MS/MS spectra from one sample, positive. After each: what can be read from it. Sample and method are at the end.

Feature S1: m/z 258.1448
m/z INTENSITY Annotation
56.966 4
70.066 6 C4H8N+
72.081 11 C4H10N+
84.045 19 C4H6NO+
84.081 73 C5H10N+
86.097 3
97.029 3
129.102 100 C6H13N2O+
130.050 5 C5H8NO3+
147.044 8 C9H7O2+
Composition C11H20N3O4+; not identified further. CE 27.5.
Possible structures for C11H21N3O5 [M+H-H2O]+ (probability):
- gamma-Glutamyllysine, NCCCCC(NC(=O)CCC(N)C(=O)O)C(=O)O 0.13
- not listed 0.87

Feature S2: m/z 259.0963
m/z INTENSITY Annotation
67.055 2
68.998 3
72.082 2
81.070 3
90.092 2
95.050 4 C6H7O+
121.065 5 C8H9O+
123.044 100 C7H7O2+
149.060 18 C9H9O2+
259.096 2 C15H15O4+ precursor
Composition C15H15O4+; not identified further. CE 27.5.

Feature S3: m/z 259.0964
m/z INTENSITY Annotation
105.070 4
137.023 11 C7H5O3+
147.044 10 C9H7O2+
149.023 4
175.039 9 C10H7O3+ (loss of C5H8O)
193.049 44 C10H9O4+ (loss of C5H6)
213.091 4 C14H13O2+ (loss of CH2O2)
226.062 4
241.086 100 C15H13O3+ (loss of H2O)
259.096 41 C15H15O4+ precursor
C15H15O4+; most likely C15H14O4 as [M+H]+. No structure assigned. CE 27.5.

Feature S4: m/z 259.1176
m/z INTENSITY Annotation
72.082 10
106.042 4
123.044 9 C7H7O2+
138.031 5
140.047 10 C7H8O3+•
141.055 5 C7H9O3+
152.047 6
155.070 10 C8H11O3+
167.070 100 C9H11O3+ (loss of C3H8O3)
170.057 43 C8H10O4+•
C12H19O6+; most likely C12H18O6 as [M+H]+. No structure assigned. CE 27.5.
Possible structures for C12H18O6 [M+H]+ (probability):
- 3-[4-(hydroxymethyl)-2,6-dimethoxyphenoxy]propane-1,2-diol, COc1cc(CO)cc(OC)c1OCC(O)CO 0.28
- [4-methoxy-3,5-bis(methoxymethoxy)phenyl]methanol, COCOc1cc(CO)cc(OCOC)c1OC 0.04
- COc1cc(CO)cc(OC)c1OC(CO)CO (in silico) 0.03
- not listed 0.65

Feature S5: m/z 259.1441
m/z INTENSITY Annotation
97.065 3 C6H9O+
122.097 3 C8H12N+
163.039 1
172.112 5 C12H14N+ (loss of C3H5NO2)
200.107 16 C13H14NO+ (loss of C2H5NO)
202.123 2 C13H16NO+ (loss of C2H3NO)
214.123 1 C14H16NO+ (loss of CH3NO)
229.134 2 C14H17N2O+ (loss of CH2O)
231.149 4 C14H19N2O+ (loss of CO)
259.144 100 C15H19N2O2+ precursor
C15H19N2O2+; most likely C15H18N2O2 as [M+H]+. No structure assigned. CE 27.5.

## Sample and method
Source given for the study: Ormosia hosiei
Acquired on: Q Exactive
Data set: Reference metabolome of Ormosia hosiei, several tissues, redundant spectra removed
